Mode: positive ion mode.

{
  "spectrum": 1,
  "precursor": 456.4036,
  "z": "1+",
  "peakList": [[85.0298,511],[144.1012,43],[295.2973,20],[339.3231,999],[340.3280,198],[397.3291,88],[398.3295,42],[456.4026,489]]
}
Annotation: Level 3: CAR 20:0 | C27H53NO4 | [M+H]+. Observed at 8.1 min.
Fragment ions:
  456.4026: C27H54NO4+ precursor
  397.3291: C24H45O4+
  144.1012: C7H14NO2+

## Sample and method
Organism or sample type: Mus musculus
Mass spectrometer: impact
Preparation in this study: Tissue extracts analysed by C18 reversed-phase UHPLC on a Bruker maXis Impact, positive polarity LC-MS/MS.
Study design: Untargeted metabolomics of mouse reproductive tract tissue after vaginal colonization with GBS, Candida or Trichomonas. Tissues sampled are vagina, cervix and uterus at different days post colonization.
Method: C18 RP-UHPLC positive maXis Impact
Treatment: Trichomonas colonization
Material: uterus
MassIVE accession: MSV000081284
